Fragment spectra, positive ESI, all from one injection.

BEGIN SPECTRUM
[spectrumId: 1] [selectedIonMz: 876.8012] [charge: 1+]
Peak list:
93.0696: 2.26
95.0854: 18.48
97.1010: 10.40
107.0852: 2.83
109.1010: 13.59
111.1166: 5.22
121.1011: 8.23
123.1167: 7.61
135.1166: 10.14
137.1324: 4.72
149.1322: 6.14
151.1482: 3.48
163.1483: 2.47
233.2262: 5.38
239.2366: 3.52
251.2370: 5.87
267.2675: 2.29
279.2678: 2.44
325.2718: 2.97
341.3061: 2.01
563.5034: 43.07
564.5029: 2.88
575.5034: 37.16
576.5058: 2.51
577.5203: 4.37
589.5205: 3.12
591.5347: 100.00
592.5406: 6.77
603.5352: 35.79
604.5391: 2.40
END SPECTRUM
[M+NH4]+ of TG 52:2, C55H102O6 (rule-based lipid annotation). RT 1276 s. Energy setting: 30.
Fragment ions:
  95.0854 C7H11+
  97.1010 C7H13+
  109.1010 C8H13+
  111.1166 C8H15+
  121.1011 C9H13+
  123.1167 C9H15+
  135.1166 C10H15+
  137.1324 C10H17+
  149.1322 C11H17+
  233.2262 C17H29+
  251.2370 C17H31O+
  563.5034 C36H67O4+
  575.5034 C37H67O4+
  591.5347 C38H71O4+
  603.5352 C39H71O4+

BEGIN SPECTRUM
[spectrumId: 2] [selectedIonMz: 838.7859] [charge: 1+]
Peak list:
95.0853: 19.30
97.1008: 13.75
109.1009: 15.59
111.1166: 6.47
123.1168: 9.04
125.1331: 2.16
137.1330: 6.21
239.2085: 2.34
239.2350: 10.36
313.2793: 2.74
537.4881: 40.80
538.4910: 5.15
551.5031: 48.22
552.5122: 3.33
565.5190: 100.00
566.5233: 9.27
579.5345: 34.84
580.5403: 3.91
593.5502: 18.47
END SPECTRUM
Lipid: TG 49:0 (C52H100O6, [M+NH4]+). Sum composition; the individual chains are not resolved. RT 1277 s. Energy setting: 30.
Fragment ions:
  95.0853 C7H11+
  97.1008 C7H13+
  109.1009 C8H13+
  111.1166 C8H15+
  123.1168 C9H15+
  137.1330 C10H17+
  537.4881 C34H65O4+
  551.5031 C35H67O4+
  565.5190 C36H69O4+
  579.5345 C37H71O4+
  593.5502 C38H73O4+

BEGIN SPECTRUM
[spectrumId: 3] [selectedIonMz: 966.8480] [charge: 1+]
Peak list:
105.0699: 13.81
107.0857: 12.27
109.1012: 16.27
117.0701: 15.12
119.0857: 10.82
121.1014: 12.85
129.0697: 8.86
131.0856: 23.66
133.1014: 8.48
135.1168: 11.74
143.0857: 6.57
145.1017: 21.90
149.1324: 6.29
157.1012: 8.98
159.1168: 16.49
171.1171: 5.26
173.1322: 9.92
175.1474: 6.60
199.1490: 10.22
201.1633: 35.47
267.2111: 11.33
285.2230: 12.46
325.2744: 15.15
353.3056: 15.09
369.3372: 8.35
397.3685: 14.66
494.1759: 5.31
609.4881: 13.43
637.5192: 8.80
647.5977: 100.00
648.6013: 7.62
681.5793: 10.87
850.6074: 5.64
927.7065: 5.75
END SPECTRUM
Ion C62H112NO6+, likely [M+NH4]+ of C62H108O6; structure open. Estimated probability 0.99. RT 1278 s. Energy setting: 30.
Fragment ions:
  105.0699 C8H9+
  107.0857 C8H11+
  109.1012 C8H13+
  117.0701 C9H9+
  119.0857 C9H11+
  121.1014 C9H13+
  129.0697 C10H9+
  131.0856 C10H11+
  133.1014 C10H13+
  135.1168 C10H15+
  143.0857 C11H11+
  145.1017 C11H13+
  149.1324 C11H17+
  157.1012 C12H13+
  159.1168 C12H15+
  171.1171 C13H15+
  173.1322 C13H17+
  175.1474 C13H19+
  201.1633 C15H21+
  267.2111 C20H27+
  609.4881 C40H65O4+
  637.5192 C42H69O4+
  647.5977 C42H79O4+
  681.5793 C45H77O4+

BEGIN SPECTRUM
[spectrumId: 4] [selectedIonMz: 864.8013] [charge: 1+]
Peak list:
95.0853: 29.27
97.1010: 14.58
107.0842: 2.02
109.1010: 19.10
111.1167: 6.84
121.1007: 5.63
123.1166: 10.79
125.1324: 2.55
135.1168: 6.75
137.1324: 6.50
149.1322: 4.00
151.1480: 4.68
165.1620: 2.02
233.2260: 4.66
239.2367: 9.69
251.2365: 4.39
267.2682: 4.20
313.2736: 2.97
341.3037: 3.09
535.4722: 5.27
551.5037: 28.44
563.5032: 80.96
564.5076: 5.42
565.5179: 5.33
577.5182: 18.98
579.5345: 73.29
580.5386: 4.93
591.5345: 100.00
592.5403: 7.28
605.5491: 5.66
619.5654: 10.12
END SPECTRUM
Level 3: TG 51:1 | C54H102O6 | [M+NH4]+. RT 1280 s. Energy setting: 30.
Fragment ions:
  95.0853 C7H11+
  97.1010 C7H13+
  109.1010 C8H13+
  111.1167 C8H15+
  121.1007 C9H13+
  123.1166 C9H15+
  135.1168 C10H15+
  137.1324 C10H17+
  151.1480 C11H19+
  233.2260 C17H29+
  239.2367 C16H31O+
  251.2365 C17H31O+
  267.2682 C18H35O+
  535.4722 C34H63O4+
  551.5037 C35H67O4+
  563.5032 C36H67O4+
  565.5179 C36H69O4+
  577.5182 C37H69O4+
  579.5345 C37H71O4+
  591.5345 C38H71O4+
  605.5491 C39H73O4+
  619.5654 C40H75O4+

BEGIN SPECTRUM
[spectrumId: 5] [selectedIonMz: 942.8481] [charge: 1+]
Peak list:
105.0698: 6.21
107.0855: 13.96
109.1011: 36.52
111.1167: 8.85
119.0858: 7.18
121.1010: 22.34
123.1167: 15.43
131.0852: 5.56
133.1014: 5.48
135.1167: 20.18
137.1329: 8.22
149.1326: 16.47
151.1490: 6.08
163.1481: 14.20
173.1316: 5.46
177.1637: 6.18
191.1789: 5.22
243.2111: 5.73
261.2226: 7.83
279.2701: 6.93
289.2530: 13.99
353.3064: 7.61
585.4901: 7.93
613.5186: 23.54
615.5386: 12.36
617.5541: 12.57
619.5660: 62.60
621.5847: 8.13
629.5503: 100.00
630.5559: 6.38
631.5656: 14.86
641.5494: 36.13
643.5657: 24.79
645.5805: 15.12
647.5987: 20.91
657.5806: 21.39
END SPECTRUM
triacylglycerol; TG 57:4; C60H108O6; [M+NH4]+. RT 1281 s. Energy setting: 30.
Fragment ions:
  105.0698 C8H9+
  107.0855 C8H11+
  109.1011 C8H13+
  111.1167 C8H15+
  119.0858 C9H11+
  121.1010 C9H13+
  123.1167 C9H15+
  131.0852 C10H11+
  133.1014 C10H13+
  135.1167 C10H15+
  137.1329 C10H17+
  149.1326 C11H17+
  163.1481 C12H19+
  173.1316 C13H17+
  177.1637 C13H21+
  191.1789 C14H23+
  243.2111 C18H27+
  289.2530 C20H33O+
  613.5186 C40H69O4+
  619.5660 C40H75O4+
  629.5503 C41H73O4+
  631.5656 C41H75O4+
  641.5494 C42H73O4+
  643.5657 C42H75O4+
  645.5805 C42H77O4+
  657.5806 C43H77O4+

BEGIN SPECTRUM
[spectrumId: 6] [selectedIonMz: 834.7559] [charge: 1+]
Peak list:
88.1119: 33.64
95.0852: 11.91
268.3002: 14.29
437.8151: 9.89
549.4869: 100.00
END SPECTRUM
The ion is C52H100NO6+. Estimated probability 0.99. RT 1283 s. Energy setting: 30.
Fragment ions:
  95.0852 C7H11+
  268.3002 C18H38N+
  549.4869 C35H65O4+

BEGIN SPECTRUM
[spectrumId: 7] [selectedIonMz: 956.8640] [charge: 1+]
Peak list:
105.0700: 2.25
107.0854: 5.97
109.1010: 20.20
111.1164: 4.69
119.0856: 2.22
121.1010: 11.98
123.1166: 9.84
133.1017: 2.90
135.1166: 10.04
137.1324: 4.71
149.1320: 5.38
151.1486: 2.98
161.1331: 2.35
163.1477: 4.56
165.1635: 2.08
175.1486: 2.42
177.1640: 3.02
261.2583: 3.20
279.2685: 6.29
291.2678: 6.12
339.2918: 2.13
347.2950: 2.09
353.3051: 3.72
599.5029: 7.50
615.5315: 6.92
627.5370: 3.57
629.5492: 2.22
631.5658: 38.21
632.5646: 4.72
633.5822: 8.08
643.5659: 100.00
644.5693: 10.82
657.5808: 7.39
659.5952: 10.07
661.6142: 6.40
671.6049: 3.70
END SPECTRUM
triacylglycerol; TG 58:4; C61H110O6; [M+NH4]+. RT 1284 s. Energy setting: 30.
Fragment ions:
  107.0854 C8H11+
  109.1010 C8H13+
  111.1164 C8H15+
  121.1010 C9H13+
  123.1166 C9H15+
  135.1166 C10H15+
  137.1324 C10H17+
  149.1320 C11H17+
  163.1477 C12H19+
  279.2685 C19H35O+
  291.2678 C20H35O+
  599.5029 C39H67O4+
  631.5658 C41H75O4+
  633.5822 C41H77O4+
  643.5659 C42H75O4+
  657.5808 C43H77O4+
  659.5952 C43H79O4+

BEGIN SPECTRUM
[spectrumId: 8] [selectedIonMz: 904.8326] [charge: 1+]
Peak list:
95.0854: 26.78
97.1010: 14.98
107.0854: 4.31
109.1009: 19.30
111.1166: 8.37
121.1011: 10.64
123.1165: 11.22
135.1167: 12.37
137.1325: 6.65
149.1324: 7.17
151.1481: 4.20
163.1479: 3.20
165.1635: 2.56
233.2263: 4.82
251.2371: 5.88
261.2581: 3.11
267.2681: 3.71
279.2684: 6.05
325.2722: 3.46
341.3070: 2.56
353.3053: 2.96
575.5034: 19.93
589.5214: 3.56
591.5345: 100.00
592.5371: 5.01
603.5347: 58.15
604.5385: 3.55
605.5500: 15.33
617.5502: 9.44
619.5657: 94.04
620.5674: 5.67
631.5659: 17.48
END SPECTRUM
triacylglycerol; TG 54:2; C57H106O6; [M+NH4]+. RT 1285 s. Energy setting: 30.
Fragment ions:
  95.0854 C7H11+
  97.1010 C7H13+
  107.0854 C8H11+
  109.1009 C8H13+
  111.1166 C8H15+
  121.1011 C9H13+
  123.1165 C9H15+
  135.1167 C10H15+
  137.1325 C10H17+
  149.1324 C11H17+
  151.1481 C11H19+
  233.2263 C17H29+
  251.2371 C17H31O+
  279.2684 C19H35O+
  575.5034 C37H67O4+
  591.5345 C38H71O4+
  603.5347 C39H71O4+
  605.5500 C39H73O4+
  617.5502 C40H73O4+
  619.5657 C40H75O4+
  631.5659 C41H75O4+

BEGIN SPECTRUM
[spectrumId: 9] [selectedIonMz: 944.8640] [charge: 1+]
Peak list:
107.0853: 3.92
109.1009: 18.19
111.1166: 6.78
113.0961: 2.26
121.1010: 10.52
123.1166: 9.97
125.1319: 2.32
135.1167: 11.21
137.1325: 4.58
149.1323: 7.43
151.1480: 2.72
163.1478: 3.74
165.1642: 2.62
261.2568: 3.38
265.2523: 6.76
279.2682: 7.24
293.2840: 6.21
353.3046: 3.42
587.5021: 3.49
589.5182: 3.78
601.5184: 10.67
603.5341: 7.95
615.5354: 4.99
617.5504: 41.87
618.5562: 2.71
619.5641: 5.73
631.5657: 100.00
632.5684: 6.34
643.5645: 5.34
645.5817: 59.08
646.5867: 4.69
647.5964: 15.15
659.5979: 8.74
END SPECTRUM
Level 3: TG 57:3 | C60H110O6 | [M+NH4]+. Only the total of carbons and double bonds is known. RT 1287 s. Energy setting: 30.
Fragment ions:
  109.1009 C8H13+
  111.1166 C8H15+
  121.1010 C9H13+
  123.1166 C9H15+
  135.1167 C10H15+
  137.1325 C10H17+
  149.1323 C11H17+
  265.2523 C18H33O+
  279.2682 C19H35O+
  293.2840 C20H37O+
  601.5184 C39H69O4+
  603.5341 C39H71O4+
  615.5354 C40H71O4+
  617.5504 C40H73O4+
  619.5641 C40H75O4+
  631.5657 C41H75O4+
  643.5645 C42H75O4+
  645.5817 C42H77O4+
  647.5964 C42H79O4+
  659.5979 C43H79O4+

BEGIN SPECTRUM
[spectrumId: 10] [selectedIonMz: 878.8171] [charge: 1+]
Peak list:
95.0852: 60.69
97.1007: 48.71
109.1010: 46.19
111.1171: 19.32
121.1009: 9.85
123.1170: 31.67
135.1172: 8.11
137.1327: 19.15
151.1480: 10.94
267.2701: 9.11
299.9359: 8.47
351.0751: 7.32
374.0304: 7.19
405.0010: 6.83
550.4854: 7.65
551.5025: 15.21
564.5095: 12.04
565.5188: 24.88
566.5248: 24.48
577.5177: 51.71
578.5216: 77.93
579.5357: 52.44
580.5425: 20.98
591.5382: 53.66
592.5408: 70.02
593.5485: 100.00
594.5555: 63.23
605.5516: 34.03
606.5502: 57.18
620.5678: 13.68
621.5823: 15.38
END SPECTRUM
Level 3: TG 52:1 | C55H104O6 | [M+NH4]+. Only the total of carbons and double bonds is known. RT 1287 s. Energy setting: 30.
Fragment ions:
  95.0852 C7H11+
  97.1007 C7H13+
  109.1010 C8H13+
  111.1171 C8H15+
  121.1009 C9H13+
  123.1170 C9H15+
  135.1172 C10H15+
  137.1327 C10H17+
  151.1480 C11H19+
  551.5025 C35H67O4+
  565.5188 C36H69O4+
  577.5177 C37H69O4+
  593.5485 C38H73O4+
  621.5823 C40H77O4+

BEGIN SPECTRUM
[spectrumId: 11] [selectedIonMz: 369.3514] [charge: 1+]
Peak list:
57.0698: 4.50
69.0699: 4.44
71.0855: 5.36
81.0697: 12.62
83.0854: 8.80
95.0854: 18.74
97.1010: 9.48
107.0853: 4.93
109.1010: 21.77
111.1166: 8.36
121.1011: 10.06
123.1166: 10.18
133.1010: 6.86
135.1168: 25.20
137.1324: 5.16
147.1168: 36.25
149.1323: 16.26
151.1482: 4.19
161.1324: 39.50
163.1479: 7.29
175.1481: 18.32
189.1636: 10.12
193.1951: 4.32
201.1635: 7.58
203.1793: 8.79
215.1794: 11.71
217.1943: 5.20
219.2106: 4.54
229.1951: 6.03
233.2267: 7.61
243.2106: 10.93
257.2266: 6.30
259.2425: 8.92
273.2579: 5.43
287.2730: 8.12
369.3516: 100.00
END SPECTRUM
The ion is C27H45+. Estimated probability 1.00. RT 1288 s. Energy setting: 30.
Fragment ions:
  57.0698 C4H9+
  69.0699 C5H9+
  71.0855 C5H11+
  81.0697 C6H9+
  83.0854 C6H11+
  95.0854 C7H11+
  97.1010 C7H13+
  107.0853 C8H11+
  109.1010 C8H13+
  111.1166 C8H15+
  121.1011 C9H13+
  123.1166 C9H15+
  133.1010 C10H13+
  135.1168 C10H15+
  137.1324 C10H17+
  147.1168 C11H15+
  149.1323 C11H17+
  151.1482 C11H19+
  161.1324 C12H17+
  163.1479 C12H19+
  175.1481 C13H19+ (C14H26 lost)
  189.1636 C14H21+ (C13H24 lost)
  193.1951 C14H25+ (C13H20 lost)
  201.1635 C15H21+ (C12H24 lost)
  203.1793 C15H23+ (C12H22 lost)
  215.1794 C16H23+ (C11H22 lost)
  217.1943 C16H25+ (C11H20 lost)
  219.2106 C16H27+ (C11H18 lost)
  229.1951 C17H25+ (C10H20 lost)
  233.2267 C17H29+ (C10H16 lost)
  243.2106 C18H27+ (C9H18 lost)
  257.2266 C19H29+ (C8H16 lost)
  259.2425 C19H31+ (C8H14 lost)
  273.2579 C20H33+ (C7H12 lost)
  287.2730 C21H35+ (C6H10 lost)
  369.3516 C27H45+ (precursor)

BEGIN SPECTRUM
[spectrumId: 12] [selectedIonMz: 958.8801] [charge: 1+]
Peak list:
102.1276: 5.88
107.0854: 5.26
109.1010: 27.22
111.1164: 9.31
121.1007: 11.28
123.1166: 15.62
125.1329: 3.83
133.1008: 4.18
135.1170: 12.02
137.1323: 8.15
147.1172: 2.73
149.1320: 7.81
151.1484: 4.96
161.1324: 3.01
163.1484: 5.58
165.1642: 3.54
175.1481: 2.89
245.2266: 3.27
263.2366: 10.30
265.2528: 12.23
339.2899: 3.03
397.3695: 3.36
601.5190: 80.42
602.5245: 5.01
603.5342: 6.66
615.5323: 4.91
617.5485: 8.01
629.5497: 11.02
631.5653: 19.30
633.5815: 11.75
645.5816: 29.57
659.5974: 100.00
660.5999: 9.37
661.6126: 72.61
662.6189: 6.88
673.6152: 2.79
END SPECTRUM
[M+NH4]+ of TG 58:3, C61H112O6 (rule-based lipid annotation). Sum composition; the individual chains are not resolved. RT 1290 s. Energy setting: 30.
Fragment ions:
  102.1276 C6H16N+
  107.0854 C8H11+
  109.1010 C8H13+
  111.1164 C8H15+
  121.1007 C9H13+
  123.1166 C9H15+
  133.1008 C10H13+
  135.1170 C10H15+
  137.1323 C10H17+
  149.1320 C11H17+
  151.1484 C11H19+
  163.1484 C12H19+
  263.2366 C18H31O+
  265.2528 C18H33O+
  601.5190 C39H69O4+
  603.5342 C39H71O4+
  615.5323 C40H71O4+
  617.5485 C40H73O4+
  629.5497 C41H73O4+
  631.5653 C41H75O4+
  633.5815 C41H77O4+
  645.5816 C42H77O4+
  659.5974 C43H79O4+
  661.6126 C43H81O4+

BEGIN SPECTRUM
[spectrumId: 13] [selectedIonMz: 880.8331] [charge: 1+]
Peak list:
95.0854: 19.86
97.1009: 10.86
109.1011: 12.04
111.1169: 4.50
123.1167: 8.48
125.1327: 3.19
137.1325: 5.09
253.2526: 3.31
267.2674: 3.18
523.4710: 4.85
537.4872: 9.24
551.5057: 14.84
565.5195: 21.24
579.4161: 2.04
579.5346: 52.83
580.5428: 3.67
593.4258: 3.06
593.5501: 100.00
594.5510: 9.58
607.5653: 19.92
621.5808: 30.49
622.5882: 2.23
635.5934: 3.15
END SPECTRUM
Lipid: TG 52:0 (C55H106O6, [M+NH4]+). RT 1290 s. Energy setting: 30.
Fragment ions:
  95.0854 C7H11+
  97.1009 C7H13+
  109.1011 C8H13+
  111.1169 C8H15+
  123.1167 C9H15+
  137.1325 C10H17+
  523.4710 C33H63O4+
  537.4872 C34H65O4+
  565.5195 C36H69O4+
  579.5346 C37H71O4+
  593.5501 C38H73O4+
  607.5653 C39H75O4+
  621.5808 C40H77O4+

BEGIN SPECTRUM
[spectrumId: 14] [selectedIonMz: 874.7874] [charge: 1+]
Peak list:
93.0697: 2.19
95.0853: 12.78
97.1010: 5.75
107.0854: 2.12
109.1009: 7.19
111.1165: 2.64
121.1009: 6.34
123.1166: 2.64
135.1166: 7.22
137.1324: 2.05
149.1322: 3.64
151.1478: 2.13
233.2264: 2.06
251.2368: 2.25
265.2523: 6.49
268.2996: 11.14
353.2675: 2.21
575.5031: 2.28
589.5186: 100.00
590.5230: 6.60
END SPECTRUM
Best ion formula, uncertain: C55H104NO6+. RT 1290 s. Energy setting: 30.
Fragment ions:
  95.0853 C7H11+
  97.1010 C7H13+
  109.1009 C8H13+
  121.1009 C9H13+
  135.1166 C10H15+
  265.2523 C18H33O+
  268.2996 C18H38N+
  589.5186 C38H69O4+

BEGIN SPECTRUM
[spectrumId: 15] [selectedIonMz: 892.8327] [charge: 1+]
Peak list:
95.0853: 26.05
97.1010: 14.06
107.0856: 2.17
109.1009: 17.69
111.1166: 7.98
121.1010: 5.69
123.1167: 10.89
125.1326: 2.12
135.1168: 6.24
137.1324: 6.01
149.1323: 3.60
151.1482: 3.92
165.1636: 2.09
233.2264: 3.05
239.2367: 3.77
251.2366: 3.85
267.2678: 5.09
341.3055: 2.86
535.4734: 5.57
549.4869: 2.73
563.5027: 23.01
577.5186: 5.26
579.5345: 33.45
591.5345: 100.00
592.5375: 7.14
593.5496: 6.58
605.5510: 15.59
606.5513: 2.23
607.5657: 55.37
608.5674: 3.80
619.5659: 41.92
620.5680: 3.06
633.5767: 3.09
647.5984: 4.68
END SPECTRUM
Lipid: TG 53:1 (C56H106O6, [M+NH4]+). Only the total of carbons and double bonds is known. RT 1291 s. Energy setting: 30.
Fragment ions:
  95.0853 C7H11+
  97.1010 C7H13+
  109.1009 C8H13+
  111.1166 C8H15+
  121.1010 C9H13+
  123.1167 C9H15+
  135.1168 C10H15+
  137.1324 C10H17+
  267.2678 C18H35O+
  563.5027 C36H67O4+
  577.5186 C37H69O4+
  579.5345 C37H71O4+
  591.5345 C38H71O4+
  593.5496 C38H73O4+
  605.5510 C39H73O4+
  607.5657 C39H75O4+
  619.5659 C40H75O4+

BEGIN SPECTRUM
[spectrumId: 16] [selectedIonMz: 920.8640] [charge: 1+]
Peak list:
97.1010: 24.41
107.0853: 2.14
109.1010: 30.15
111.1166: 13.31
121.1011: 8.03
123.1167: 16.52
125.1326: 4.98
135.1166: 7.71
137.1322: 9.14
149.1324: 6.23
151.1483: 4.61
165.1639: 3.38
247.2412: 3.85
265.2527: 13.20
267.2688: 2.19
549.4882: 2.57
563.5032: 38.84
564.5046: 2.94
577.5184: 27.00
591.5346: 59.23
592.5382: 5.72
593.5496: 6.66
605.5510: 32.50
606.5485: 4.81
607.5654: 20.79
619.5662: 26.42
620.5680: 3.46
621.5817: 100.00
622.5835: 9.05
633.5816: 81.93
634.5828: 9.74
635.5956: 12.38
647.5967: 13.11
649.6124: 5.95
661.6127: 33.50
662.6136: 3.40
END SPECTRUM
triacylglycerol; TG 55:1; C58H110O6; [M+NH4]+. Sum composition; the individual chains are not resolved. RT 1294 s. Energy setting: 30.
Fragment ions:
  97.1010 C7H13+
  109.1010 C8H13+
  111.1166 C8H15+
  121.1011 C9H13+
  123.1167 C9H15+
  125.1326 C9H17+
  135.1166 C10H15+
  137.1322 C10H17+
  149.1324 C11H17+
  151.1483 C11H19+
  265.2527 C18H33O+
  563.5032 C36H67O4+
  577.5184 C37H69O4+
  591.5346 C38H71O4+
  593.5496 C38H73O4+
  605.5510 C39H73O4+
  607.5654 C39H75O4+
  619.5662 C40H75O4+
  621.5817 C40H77O4+
  633.5816 C41H77O4+
  635.5956 C41H79O4+
  647.5967 C42H79O4+
  649.6124 C42H81O4+
  661.6127 C43H81O4+

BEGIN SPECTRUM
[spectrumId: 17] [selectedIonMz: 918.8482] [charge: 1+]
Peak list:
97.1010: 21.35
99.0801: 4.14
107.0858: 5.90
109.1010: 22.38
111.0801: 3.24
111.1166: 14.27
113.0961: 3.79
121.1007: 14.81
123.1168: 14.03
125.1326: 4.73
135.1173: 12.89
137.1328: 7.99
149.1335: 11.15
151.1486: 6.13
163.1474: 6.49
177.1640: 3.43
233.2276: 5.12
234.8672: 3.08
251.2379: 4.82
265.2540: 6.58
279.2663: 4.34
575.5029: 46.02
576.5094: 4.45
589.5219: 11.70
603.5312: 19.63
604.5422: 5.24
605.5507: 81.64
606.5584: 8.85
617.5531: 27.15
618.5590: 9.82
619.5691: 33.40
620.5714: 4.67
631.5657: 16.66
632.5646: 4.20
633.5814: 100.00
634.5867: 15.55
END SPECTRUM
Lipid: TG 55:2 (C58H108O6, [M+NH4]+). RT 1294 s. Energy setting: 30.
Fragment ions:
  97.1010 C7H13+
  99.0801 C6H11O+
  107.0858 C8H11+
  109.1010 C8H13+
  111.1166 C8H15+
  121.1007 C9H13+
  123.1168 C9H15+
  125.1326 C9H17+
  135.1173 C10H15+
  137.1328 C10H17+
  151.1486 C11H19+
  163.1474 C12H19+
  575.5029 C37H67O4+
  605.5507 C39H73O4+
  631.5657 C41H75O4+
  633.5814 C41H77O4+

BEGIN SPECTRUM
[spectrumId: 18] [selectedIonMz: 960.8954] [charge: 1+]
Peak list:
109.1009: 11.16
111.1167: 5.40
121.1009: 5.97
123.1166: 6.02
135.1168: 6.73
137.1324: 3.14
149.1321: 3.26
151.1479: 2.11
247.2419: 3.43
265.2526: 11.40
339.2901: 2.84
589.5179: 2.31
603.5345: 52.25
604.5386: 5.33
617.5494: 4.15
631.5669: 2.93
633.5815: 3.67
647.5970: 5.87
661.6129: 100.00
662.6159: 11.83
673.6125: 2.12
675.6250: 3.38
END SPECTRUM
[M+NH4]+ of TG 58:2, C61H114O6 (rule-based lipid annotation). Only the total of carbons and double bonds is known. RT 1299 s. Energy setting: 30.
Fragment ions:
  109.1009 C8H13+
  111.1167 C8H15+
  121.1009 C9H13+
  123.1166 C9H15+
  135.1168 C10H15+
  265.2526 C18H33O+
  603.5345 C39H71O4+
  617.5494 C40H73O4+
  647.5970 C42H79O4+
  661.6129 C43H81O4+

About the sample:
Sample origin: Caenorhabditis elegans
Mass spectrometer: Thermo Orbitrap ID-X Tribrid
Study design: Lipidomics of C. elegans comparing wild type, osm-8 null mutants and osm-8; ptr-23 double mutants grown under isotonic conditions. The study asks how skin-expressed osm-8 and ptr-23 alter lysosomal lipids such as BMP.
This injection: medium: NGM plates with OP50, 51 mM NaCl; genotype: osm-8(dr170) ptr-23(dr180) double mutant; material: whole worms (day 1 adults); method: positive mode lipidomics, C18; time: day 1 adult
Project: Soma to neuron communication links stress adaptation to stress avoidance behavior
